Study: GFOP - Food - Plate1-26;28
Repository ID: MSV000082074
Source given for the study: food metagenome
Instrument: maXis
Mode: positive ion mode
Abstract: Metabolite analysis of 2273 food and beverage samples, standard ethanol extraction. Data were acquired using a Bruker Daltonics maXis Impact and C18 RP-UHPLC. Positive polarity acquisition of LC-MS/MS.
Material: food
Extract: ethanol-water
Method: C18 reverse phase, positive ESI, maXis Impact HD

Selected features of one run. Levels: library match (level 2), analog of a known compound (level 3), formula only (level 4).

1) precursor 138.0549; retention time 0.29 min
78.035 | 5 <C5H4N+ (C2H4O2 lost)>
79.043 | 4
92.049 | 23 <C6H6N+ (CH2O2 lost)>
93.056 | 10
94.065 | 37 <C6H8N+ (CO2 lost)>
96.045 | 12 <C5H6NO+ (C2H2O lost)>
110.060 | 11 <C6H8NO+ (CO lost)>
138.055 | 100 <precursor>
Composition C7H8NO2+; not identified further. Confidence 1.00.

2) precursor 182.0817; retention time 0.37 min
91.054 | 100 <C7H7+ benzyl/tropylium>
92.058 | 7
95.050 | 46 <C6H7O+ (C3H5NO2 lost)>
105.045 | 16
107.049 | 23 <C7H7O+ hydroxybenzyl>
109.065 | 5 <C7H9O+ (C2H3NO2 lost)>
117.069 | 7
118.065 | 11 <C8H8N+ (CH2O2 + H2O lost)>
119.049 | 74 <C8H7O+ (CH5NO2 lost)>
123.044 | 60 <C7H7O2+ (C2H5NO lost)>
136.076 | 77 <C8H10NO+ tyrosine immonium>
137.078 | 5
145.065 | 7
147.044 | 7 <C9H7O2+ (H2O + NH3 lost)>
Neutral formula C9H11NO3 ([M+H]+); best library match Tyrosine, SMILES NC(Cc1ccc(O)cc1)C(=O)O.

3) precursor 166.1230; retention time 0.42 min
77.039 | 9 <C6H5+ (C4H11NO lost)>
91.055 | 22 <C7H7+ (C3H9NO lost)>
92.058 | 2
93.070 | 16 <C7H9+ (C3H7NO lost)>
94.074 | 1
95.049 | 14 <C6H7O+ (C4H9N lost)>
102.047 | 1
103.055 | 54 <C8H7+ (C2H9NO lost)>
104.057 | 4
105.045 | 31
106.048 | 2
121.065 | 100 <C8H9O+ (C2H7N lost)>
122.069 | 8
Composition C10H16NO+; not identified further. Confidence 1.00.

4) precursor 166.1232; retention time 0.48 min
77.040 | 8 <C6H5+ (C4H11NO lost)>
91.055 | 72 <C7H7+ (C3H9NO lost)>
93.070 | 17 <C7H9+ (C3H7NO lost)>
95.050 | 15 <C6H7O+ (C4H9N lost)>
103.055 | 54 <C8H7+ (C2H9NO lost)>
104.057 | 3
105.045 | 33
107.049 | 3
108.057 | 3
119.049 | 25
121.065 | 100 <C8H9O+ (C2H7N lost)>
122.068 | 7
136.052 | 16
151.076 | 23
Composition C10H16NO+; not identified further. Confidence 1.00.

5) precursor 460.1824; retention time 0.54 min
103.054 | 2
107.049 | 2
120.081 | 100 <C8H10N+>
121.084 | 11
131.048 | 6
149.059 | 7
151.076 | 9 <C9H11O2+>
166.086 | 85 <C9H12NO2+>
167.089 | 9
168.101 | 2
192.054 | 1
Composition C20H30NO11+; not identified further. Confidence 1.00.

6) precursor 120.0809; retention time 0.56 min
77.039 | 22 <C6H5+ (C2H5N lost)>
78.044 | 4
91.054 | 45 <C7H7+ (CH3N lost)>
93.070 | 5 <C7H9+ (HCN lost)>
95.050 | 29
102.048 | 8
103.054 | 100 <C8H7+ (NH3 lost)>
104.059 | 8
105.045 | 71
106.045 | 5
118.067 | 13
120.080 | 19 <precursor>
Composition C8H10N+; not identified further. Possibly formed in the source. Confidence 1.00.

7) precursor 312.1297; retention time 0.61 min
81.033 | 14 <C5H5O+>
85.029 | 44 <C4H5O2+>
87.008 | 35 <C3H3O3+>
97.029 | 25 <C5H5O2+>
99.046 | 12
105.018 | 28 <C3H5O4+>
109.028 | 43 <C6H5O2+>
127.039 | 100 <C6H7O3+ (C5H15NO6 lost)>
145.051 | 30
158.997 | 11
159.029 | 53 <C6H7O5+ (C5H15NO4 lost)>
201.010 | 12
231.051 | 18
265.060 | 26
Likely formula C11H18O9 ([M+NH4]+, ion C11H22NO9+). Confidence 0.98.
Structure candidates for C11H18O9 [M+NH4]+, most likely first: CCOC1OC(COC(=O)CC(=O)O)C(O)C(O)C1O (in silico), p=19%; other, p=81%

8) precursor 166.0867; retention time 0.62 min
77.038 | 5
91.055 | 14 <C7H7+ benzyl/tropylium>
93.070 | 8 <C7H9+ (C2H3NO2 lost)>
95.049 | 9 <C6H7O+ (C3H5NO lost)>
102.045 | 3
103.054 | 88 <C8H7+ (CH5NO2 lost)>
104.058 | 4
105.045 | 16
107.047 | 4
118.064 | 4
119.072 | 2
120.081 | 100 <C8H10N+ phenylalanine immonium>
121.066 | 7
121.084 | 12
Level 2: Phenylalanine | C9H11NO2 | [M+H]+ | C(c1ccccc1)C(N)C(=O)O

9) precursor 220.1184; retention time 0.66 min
70.027 | 12
85.065 | 11 <C5H9O+ (C4H9NO4 lost)>
90.055 | 35 <C3H8NO2+ (C6H10O3 lost)>
95.049 | 20 <C6H7O+ (C3H11NO4 lost)>
96.082 | 17 <C6H10N+ (C3H8O5 lost)>
98.024 | 43 <C4H4NO2+ (C5H14O3 lost)>
103.077 | 6
113.058 | 9
116.036 | 11
124.076 | 100 <C7H10NO+ (C2H8O4 lost)>
142.086 | 24 <C7H12NO2+ (C2H6O3 lost)>
160.098 | 7 <C7H14NO3+ (C2H4O2 lost)>
184.098 | 27 <C9H14NO3+ (2 H2O lost)>
202.107 | 25 <C9H16NO4+ (H2O lost)>
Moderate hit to pantothenic acid, CC(C)(CO)C(O)C(=O)NCCC(=O)O; C9H17NO5 as [M+H]+. The formula is firmer than the structure.

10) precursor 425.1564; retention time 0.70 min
127.039 | 1
132.081 | 1
148.076 | 2
160.076 | 100 <C10H10NO+>
161.079 | 12
177.104 | 2
184.076 | 2
202.087 | 13 <C12H12NO2+>
203.090 | 2
408.129 | 4
425.157 | 3 <precursor>
Likely formula C19H24N2O9 ([M+H]+, ion C19H25N2O9+). Confidence 0.96.

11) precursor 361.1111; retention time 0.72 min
110.059 | 5
111.064 | 2
127.039 | 3
152.070 | 2
157.047 | 2
159.028 | 3
185.043 | 4
227.054 | 4 <C8H12NaO6+ (C5H10O4 lost)>
271.043 | 4
275.109 | 31
276.111 | 2
317.121 | 100 <C12H22NaO8+ (CO2 lost)>
318.123 | 9
361.112 | 91 <precursor>
Likely formula C13H22O10 ([M+Na]+, ion C13H22NaO10+). Confidence 0.96.

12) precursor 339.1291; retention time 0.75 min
69.036 | 8
81.034 | 10 <C5H5O+>
85.029 | 47 <C4H5O2+>
87.008 | 32 <C3H3O3+>
97.029 | 22 <C5H5O2+>
99.045 | 20 <C5H7O2+>
105.018 | 24 <C3H5O4+>
109.029 | 28 <C6H5O2+>
127.039 | 100 <C6H7O3+>
129.018 | 8 <C5H5O4+>
145.049 | 33 <C6H9O4+ (C7H14O6 lost)>
147.029 | 8 <C5H7O5+ (C8H16O5 lost)>
159.028 | 21 <C6H7O5+ (C7H16O5 lost)>
231.050 | 18
Likely formula C13H22O10 ([M+H]+, ion C13H23O10+). Confidence 0.97.

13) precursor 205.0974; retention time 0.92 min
115.054 | 15 <C9H7+ (C2H6N2O2 lost)>
117.059 | 10
118.065 | 79 <C8H8N+ (C3H5NO2 lost)>
119.068 | 5
130.065 | 16 <C9H8N+ indolylmethyl (quinolinium)>
132.081 | 27 <C9H10N+ (C2H3NO2 lost)>
142.065 | 21 <C10H8N+ (CH5NO2 lost)>
143.073 | 43 <C10H9N+•>
144.081 | 46 <C10H10N+ (CH3NO2 lost)>
146.060 | 100 <C9H8NO+ (C2H5NO lost)>
147.063 | 7
159.092 | 16 <C10H11N2+ tryptophan immonium>
170.060 | 18 <C11H8NO+ (H2O + NH3 lost)>
188.071 | 16 <C11H10NO2+ (NH3 lost)>
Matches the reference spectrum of Tryptophan. Formula C11H12N2O2, ion [M+H]+, structure NC(Cc1c[nH]c2ccccc12)C(=O)O.

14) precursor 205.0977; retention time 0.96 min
115.054 | 21 <C9H7+ (C2H6N2O2 lost)>
117.059 | 14
118.065 | 100 <C8H8N+ (C3H5NO2 lost)>
119.068 | 7
130.065 | 21 <C9H8N+ indolylmethyl (quinolinium)>
132.081 | 33 <C9H10N+ (C2H3NO2 lost)>
142.065 | 26 <C10H8N+ (CH5NO2 lost)>
143.073 | 54 <C10H9N+•>
144.081 | 48 <C10H10N+ (CH3NO2 lost)>
146.060 | 94 <C9H8NO+ (C2H5NO lost)>
147.064 | 7
159.092 | 17 <C10H11N2+ tryptophan immonium>
170.060 | 20 <C11H8NO+ (H2O + NH3 lost)>
188.071 | 13 <C11H10NO2+ (NH3 lost)>
Tryptophan, C11H12N2O2, [M+H]+, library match (level 2). SMILES NC(Cc1c[nH]c2ccccc12)C(=O)O

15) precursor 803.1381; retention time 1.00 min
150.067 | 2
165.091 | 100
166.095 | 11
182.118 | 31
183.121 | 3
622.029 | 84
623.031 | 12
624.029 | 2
No confident match or formula.

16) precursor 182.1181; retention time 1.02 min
91.055 | 14 <C7H7+ (C3H9NO2 lost)>
103.055 | 20 <C8H7+ (C2H9NO2 lost)>
105.070 | 18 <C8H9+ (C2H7NO2 lost)>
107.049 | 22 <C7H7O+ (C3H9NO lost)>
118.041 | 13 <C8H6O+•>
119.049 | 26 <C8H7O+ (C2H9NO lost)>
120.056 | 15
121.064 | 35 <C8H9O+ (C2H7NO lost)>
133.065 | 21 <C9H9O+ (CH7NO lost)>
134.073 | 62 <C9H10O+•>
135.044 | 52
135.079 | 13
150.068 | 100 <C9H10O2+•>
165.091 | 77 <C10H13O2+ (NH3 lost)>
Composition C10H16NO2+; not identified further. Class: Benzene and substituted derivatives. Confidence 1.00.

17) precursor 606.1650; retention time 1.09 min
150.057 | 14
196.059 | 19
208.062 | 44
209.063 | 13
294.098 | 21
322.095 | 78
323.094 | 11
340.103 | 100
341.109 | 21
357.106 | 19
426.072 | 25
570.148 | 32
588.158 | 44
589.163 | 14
Unknown.

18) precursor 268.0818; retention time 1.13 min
91.054 | 8 <C7H7+ (C5H7NO6 lost)>
119.050 | 18 <C8H7O+ (C4H7NO5 lost)>
123.044 | 7 <C7H7O2+ (C5H7NO4 lost)>
134.060 | 25 <C8H8NO+ (C4H6O5 lost)>
135.065 | 3
136.076 | 100 <C8H10NO+ (C4H4O5 lost)>
137.078 | 7
144.044 | 5 <C9H6NO+ (C3H8O5 lost)>
147.042 | 2
162.055 | 35 <C9H8NO2+ (C3H6O4 lost)>
163.058 | 2
165.054 | 4
204.066 | 12 <C11H10NO3+ (CH2O2 + H2O lost)>
222.076 | 8 <C11H12NO4+ (CH2O2 lost)>
Likely formula C12H13NO6 ([M+H]+, ion C12H14NO6+). Confidence 0.98.
Structure candidates for C12H13NO6 [M+H]+, most likely first: O=C(O)CC(=O)NC(Cc1ccc(O)cc1)C(=O)O (in silico), p=16%; other, p=84%

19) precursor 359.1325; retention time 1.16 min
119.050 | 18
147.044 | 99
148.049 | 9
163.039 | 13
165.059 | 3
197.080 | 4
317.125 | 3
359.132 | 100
Unknown.

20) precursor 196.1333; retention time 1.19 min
103.053 | 9 <C8H7+ (C3H11NO2 lost)>
105.070 | 18 <C8H9+ (C3H9NO2 lost)>
107.049 | 13 <C7H7O+ (C4H11NO lost)>
118.040 | 8
119.049 | 10 <C8H7O+ (C3H11NO lost)>
120.056 | 9
121.066 | 18 <C8H9O+ (C3H9NO lost)>
133.065 | 22 <C9H9O+ (C2H9NO lost)>
134.072 | 43 <C9H10O+•>
135.044 | 30
135.079 | 11
150.068 | 100 <C9H10O2+•>
165.091 | 100 <C10H13O2+ (CH5N lost)>
166.095 | 8
Composition C11H18NO2+; not identified further. Confidence 1.00.

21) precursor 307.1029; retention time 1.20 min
81.033 | 5 <C5H5O+>
85.028 | 19 <C4H5O2+>
97.028 | 11 <C5H5O2+>
99.044 | 48 <C5H7O2+>
100.047 | 2
103.039 | 48 <C4H7O3+>
109.028 | 13 <C6H5O2+ (C6H14O7 lost)>
127.039 | 100 <C6H7O3+ (C6H12O6 lost)>
128.040 | 4
145.049 | 22 <C6H9O4+ (C6H10O5 lost)>
146.052 | 2
163.040 | 3
163.060 | 6 <C6H11O5+ (C6H8O4 lost)>
187.059 | 3
Composition C12H19O9+; not identified further. Confidence 1.00.
Structure candidates, most likely first: CC(O)(CC(=O)O)CC(=O)OCC1OC(O)C(O)C(O)C1O as [M+H-H2O]+, p=30%; OCC1=CC(O)C(O)C(OC2C(CO)OC(O)C(O)C2O)O1 as [M+H-H2O]+, p=4%; CC(=O)OCC1OC(OC2COC(=O)C2)C(O)C(O)C1O as [M+H]+ (in silico), p=4%; other, p=62%

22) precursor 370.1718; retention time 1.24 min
85.029 | 13 <C4H5O2+>
97.029 | 11 <C5H5O2+>
99.044 | 17 <C5H7O2+>
103.039 | 44 <C4H7O3+>
109.028 | 13 <C6H5O2+>
127.039 | 100 <C6H7O3+>
128.042 | 5
145.050 | 43 <C6H9O4+>
163.060 | 9 <C6H11O5+>
183.061 | 9
187.060 | 6 <C8H11O5+ (C6H17NO5 lost)>
265.060 | 20
283.070 | 9
307.070 | 6
Likely formula C14H24O10 ([M+NH4]+, ion C14H28NO10+). Class: Saccharolipids. Confidence 0.95.
Structure candidates for C14H24O10 [M+NH4]+, most likely first: CCOC1OC(COC(=O)CC(C)(O)CC(=O)O)C(O)C(O)C1O, p=23%; CCOC1OC(CO)C(OC(=O)CC(C)(O)CC(=O)O)C(O)C1O, p=7%; other, p=70%

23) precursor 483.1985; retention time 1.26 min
103.039 | 1
127.039 | 5 <C6H7O3+>
132.081 | 1
145.050 | 2
148.076 | 1
160.076 | 100 <C10H10NO+>
161.079 | 12
177.103 | 5 <C10H13N2O+>
184.076 | 1
187.060 | 1
202.087 | 6 <C12H12NO2+>
322.130 | 2
466.169 | 1
483.198 | 10 <precursor>
Composition C22H31N2O10+; not identified further. Confidence 0.96.

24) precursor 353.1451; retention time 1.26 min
81.033 | 2
85.029 | 17 <C4H5O2+>
97.029 | 10 <C5H5O2+>
99.044 | 23 <C5H7O2+>
101.023 | 1
103.039 | 43 <C4H7O3+>
104.043 | 3
109.029 | 8 <C6H5O2+>
115.040 | 2
127.039 | 100 <C6H7O3+>
128.042 | 5
145.049 | 25 <C6H9O4+>
163.061 | 3
187.060 | 3
Likely formula C14H24O10 ([M+H]+, ion C14H25O10+). Confidence 0.93.

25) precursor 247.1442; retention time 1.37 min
115.055 | 3
117.069 | 2
118.065 | 37 <C8H8N+ (C6H11NO2 lost)>
119.068 | 2
142.065 | 8 <C10H8N+ (C4H11NO2 lost)>
143.073 | 12 <C10H9N+•>
144.081 | 29 <C10H10N+ (C4H9NO2 lost)>
145.084 | 3
146.060 | 100 <C9H8NO+ (C5H11NO lost)>
147.064 | 8
160.076 | 2
170.060 | 12 <C11H8NO+ (C3H11NO lost)>
188.071 | 42 <C11H10NO2+ (C3H9N lost)>
189.075 | 4
Composition C14H19N2O2+; not identified further. Class: Carboxylic acids and derivatives. Confidence 1.00.

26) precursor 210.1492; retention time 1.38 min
103.054 | 7 <C8H7+ (C4H13NO2 lost)>
105.069 | 8 <C8H9+ (C4H11NO2 lost)>
107.049 | 7 <C7H7O+ (C5H13NO lost)>
119.049 | 7
120.057 | 6
121.065 | 11 <C8H9O+ (C4H11NO lost)>
133.066 | 11 <C9H9O+ (C3H11NO lost)>
134.073 | 23 <C9H10O+•>
135.044 | 19
135.079 | 8
150.067 | 70 <C9H10O2+•>
151.071 | 7
165.091 | 100 <C10H13O2+ (C2H7N lost)>
166.096 | 7
Composition C12H20NO2+; not identified further. Confidence 1.00.

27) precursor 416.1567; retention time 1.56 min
85.028 | 17 <C4H5O2+>
99.045 | 22 <C5H7O2+>
103.038 | 23 <C4H7O3+>
109.029 | 28 <C6H5O2+>
110.060 | 76 <C6H8NO+>
127.039 | 100 <C6H7O3+>
134.061 | 25
145.051 | 41 <C6H9O4+>
152.070 | 21 <C8H10NO2+>
172.076 | 19 <C11H10NO+>
187.060 | 18 <C8H11O5+>
200.070 | 16
218.083 | 17
357.152 | 14
Likely formula C18H25NO10 ([M+H]+, ion C18H26NO10+). Class: Saccharolipids. Confidence 0.97.
Structure candidates for C18H25NO10 [M+H]+, most likely first: CC(O)(CC(=O)O)CC(=O)OCC1OC(Oc2ccc(N)cc2)C(O)C(O)C1O (in silico), p=10%; other, p=90%

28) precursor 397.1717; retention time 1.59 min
81.033 | 3
85.029 | 17 <C4H5O2+>
97.028 | 7 <C5H5O2+>
99.043 | 22
103.039 | 51 <C4H7O3+>
109.028 | 9 <C6H5O2+>
127.039 | 100 <C6H7O3+>
128.043 | 8
145.051 | 48
163.061 | 5
169.050 | 4 <C8H9O4+>
187.060 | 5 <C8H11O5+>
271.082 | 5
289.093 | 3
Likely formula C16H28O11 ([M+H]+, ion C16H29O11+). Confidence 0.98.

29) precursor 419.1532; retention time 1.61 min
103.038 | 4 <C4H7O3+>
109.028 | 3 <C6H5O2+>
110.059 | 9
127.038 | 10 <C6H7O3+>
145.048 | 3 <C4H10NaO4+>
152.069 | 3
200.072 | 3
275.111 | 10
317.120 | 4 <C12H22NaO8+ (C4H6O3 lost)>
357.152 | 22 <C15H26NaO8+ (CH2O3 lost)>
358.158 | 4
359.131 | 11 <C14H24NaO9+ (C2H4O2 lost)>
401.145 | 3
419.153 | 100 <precursor>
Likely formula C16H28O11 ([M+Na]+, ion C16H28NaO11+). Another ion of the same compound would help confirm this. Confidence 0.91.

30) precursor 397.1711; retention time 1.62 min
81.034 | 5 <C5H5O+>
85.028 | 10 <C4H5O2+>
97.030 | 8
99.044 | 19 <C5H7O2+>
100.048 | 2
103.038 | 37 <C4H7O3+>
109.030 | 9
127.039 | 100 <C6H7O3+>
128.044 | 4
145.049 | 32 <C6H9O4+>
146.052 | 3
163.062 | 6
187.061 | 6
271.083 | 4
Likely formula C16H28O11 ([M+H]+, ion C16H29O11+). Confidence 0.98.

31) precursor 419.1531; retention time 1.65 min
99.045 | 2 <C5H7O2+>
110.060 | 7
127.040 | 8 <C6H7O3+>
145.050 | 2 <C6H9O4+>
152.074 | 2
275.113 | 5 <C12H19O7+ (C4H9NaO4 lost)>
317.119 | 4
357.153 | 20 <C15H26NaO8+ (CH2O3 lost)>
358.156 | 2
359.135 | 10
360.134 | 3
360.175 | 2
417.150 | 2
419.153 | 100
Likely formula C16H28O11 ([M+Na]+, ion C16H28NaO11+). Confidence 0.92.
Structure candidates for C16H28O11 [M+Na]+, most likely first: CC(O)C(C)OC1OC(COC(=O)CC(C)(O)CC(=O)O)C(O)C(O)C1O (in silico), p=10%; other, p=90%

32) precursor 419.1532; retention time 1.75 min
103.037 | 1
127.038 | 3 <C6H7O3+>
196.067 | 1
275.111 | 9 <C10H20NaO7+ (C6H8O4 lost)>
276.113 | 1
309.087 | 3
317.121 | 3 <C12H22NaO8+ (C4H6O3 lost)>
329.083 | 1
357.152 | 27 <C15H26NaO8+ (CH2O3 lost)>
358.157 | 5
359.133 | 14 <C14H24NaO9+ (C2H4O2 lost)>
360.137 | 3
401.141 | 3 <C16H26NaO10+ (H2O lost)>
419.153 | 100 <precursor>
Likely formula C16H28O11 ([M+Na]+, ion C16H28NaO11+). Confidence 0.96.
Structure candidates for C16H28O11 [M+Na]+, most likely first: CC(O)C(C)OC1OC(COC(=O)CC(C)(O)CC(=O)O)C(O)C(O)C1O (in silico), p=10%; other, p=90%

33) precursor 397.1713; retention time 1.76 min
81.034 | 5 <C5H5O+>
85.029 | 13 <C4H5O2+>
97.028 | 12 <C5H5O2+>
99.045 | 21 <C5H7O2+>
103.039 | 45 <C4H7O3+>
109.029 | 10 <C6H5O2+>
127.039 | 100 <C6H7O3+>
128.041 | 9
145.050 | 40 <C6H9O4+>
163.062 | 7
187.059 | 4
196.070 | 2
205.070 | 3
271.081 | 4
Likely formula C16H28O11 ([M+H]+, ion C16H29O11+). Confidence 0.98.
